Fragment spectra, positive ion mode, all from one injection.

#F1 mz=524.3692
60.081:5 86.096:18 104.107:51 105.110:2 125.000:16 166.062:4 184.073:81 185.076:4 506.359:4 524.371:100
LPC 18:0, C26H54NO7P, [M+H]+; lysophosphatidylcholine by its class-specific fragments. RT = 568 s.
Peak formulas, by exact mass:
- 524.371 C26H55NO7P+ precursor
- 506.359 C26H53NO6P+ loss of H2O
- 184.073 C5H15NO4P+
- 166.062 C5H13NO3P+
- 125.000 C2H6O4P+
- 104.107 C5H14NO+
- 86.096 C5H12N+
- 60.081 C3H10N+

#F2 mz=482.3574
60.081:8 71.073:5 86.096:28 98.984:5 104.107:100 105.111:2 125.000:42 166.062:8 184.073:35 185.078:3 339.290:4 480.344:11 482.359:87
C24H52NO6P, seen as [M+H]+: LPC O-16:0. Class: ether lysophosphatidylcholine. RT = 535 s.
Peak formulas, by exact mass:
- 482.359 C24H53NO6P+ precursor
- 184.073 C5H15NO4P+
- 166.062 C5H13NO3P+
- 125.000 C2H6O4P+
- 104.107 C5H14NO+
- 98.984 H4O4P+
- 86.096 C5H12N+

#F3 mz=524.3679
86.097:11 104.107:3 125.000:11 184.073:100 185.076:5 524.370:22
Fragments are those of a lysophosphatidylcholine. Mass fits LPC 18:0, C26H54NO7P, as [M+H]+. RT = 555 s.
Peak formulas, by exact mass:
- 524.370 C26H55NO7P+ precursor
- 184.073 C5H15NO4P+
- 125.000 C2H6O4P+
- 86.097 C5H12N+

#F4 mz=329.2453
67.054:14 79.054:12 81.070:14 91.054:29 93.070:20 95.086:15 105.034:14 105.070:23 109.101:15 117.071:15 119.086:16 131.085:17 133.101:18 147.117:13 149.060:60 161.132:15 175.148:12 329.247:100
Ion formula C22H33O2+; adduct and structure open. Estimated probability 1.00. RT = 591 s.
Peak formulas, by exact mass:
- 329.247 C22H33O2+ precursor
- 175.148 C13H19+ loss of C9H14O2
- 161.132 C12H17+ loss of C10H16O2
- 149.060 C9H9O2+ loss of C13H24
- 147.117 C11H15+ loss of C11H18O2
- 133.101 C10H13+ loss of C12H20O2
- 131.085 C10H11+ loss of C12H22O2
- 119.086 C9H11+
- 117.071 C9H9+
- 109.101 C8H13+
- 105.070 C8H9+
- 105.034 C7H5O+
- 95.086 C7H11+
- 93.070 C7H9+
- 91.054 C7H7+
- 81.070 C6H9+
- 79.054 C6H7+
- 67.054 C5H7+

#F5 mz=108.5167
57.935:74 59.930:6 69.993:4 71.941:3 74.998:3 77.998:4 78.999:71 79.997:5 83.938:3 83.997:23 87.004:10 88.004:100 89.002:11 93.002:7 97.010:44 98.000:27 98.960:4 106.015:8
Unassigned. RT = 539 s

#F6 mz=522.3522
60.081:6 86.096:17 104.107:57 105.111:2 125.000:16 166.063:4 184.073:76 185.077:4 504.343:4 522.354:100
[M+H]+ of LPC 18:1, C26H52NO7P (rule-based lipid annotation). RT = 532 s.
Peak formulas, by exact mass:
- 522.354 C26H53NO7P+ precursor
- 504.343 C26H51NO6P+ loss of H2O
- 184.073 C5H15NO4P+
- 166.063 C5H13NO3P+
- 125.000 C2H6O4P+
- 104.107 C5H14NO+
- 86.096 C5H12N+
- 60.081 C3H10N+

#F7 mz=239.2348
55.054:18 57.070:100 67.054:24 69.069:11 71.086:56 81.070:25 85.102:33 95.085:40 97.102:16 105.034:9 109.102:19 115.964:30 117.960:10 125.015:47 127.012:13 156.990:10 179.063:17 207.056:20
Ion formula C16H31O+; adduct and structure open. Likely class: Fatty Acyls. Estimated probability 0.99. RT = 630 s.
Peak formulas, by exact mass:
- 109.102 C8H13+ loss of C8H18O
- 95.085 C7H11+ loss of C9H20O
- 85.102 C6H13+ loss of C10H18O
- 81.070 C6H9+ loss of C10H22O
- 71.086 C5H11+ loss of C11H20O
- 69.069 C5H9+ loss of C11H22O
- 67.054 C5H7+ loss of C11H24O
- 57.070 C4H9+ loss of C12H22O
- 55.054 C4H7+ loss of C12H24O
Candidates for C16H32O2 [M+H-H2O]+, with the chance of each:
- Palmitic acid, CCCCCCCCCCCCCCCC(=O)O (0.12)
- 1-hydroxyhexadecan-4-one, CCCCCCCCCCCCC(=O)CCCO (0.04)
- CCCCCCCCCCCC(=O)CCC(C)O (in silico) (0.04)
- 1-hydroxyhexadecan-5-one, CCCCCCCCCCCC(=O)CCCCO (0.03)
- not listed (0.77)

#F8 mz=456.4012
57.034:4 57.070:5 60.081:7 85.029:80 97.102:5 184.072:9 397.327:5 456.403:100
Ion formula C27H54NO4+; adduct and structure open. Likely class: Fatty Acyls. Estimated probability 1.00. RT = 560 s.
Peak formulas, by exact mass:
- 456.403 C27H54NO4+ precursor
- 97.102 C7H13+
- 85.029 C4H5O2+
- 60.081 C3H10N+
- 57.070 C4H9+
- 57.034 C3H5O+

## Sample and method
Sample origin: Mus musculus
Instrument: impact II
Method: reversed-phase C18, positive mode, Impact II QTOF
Material: kidney
Data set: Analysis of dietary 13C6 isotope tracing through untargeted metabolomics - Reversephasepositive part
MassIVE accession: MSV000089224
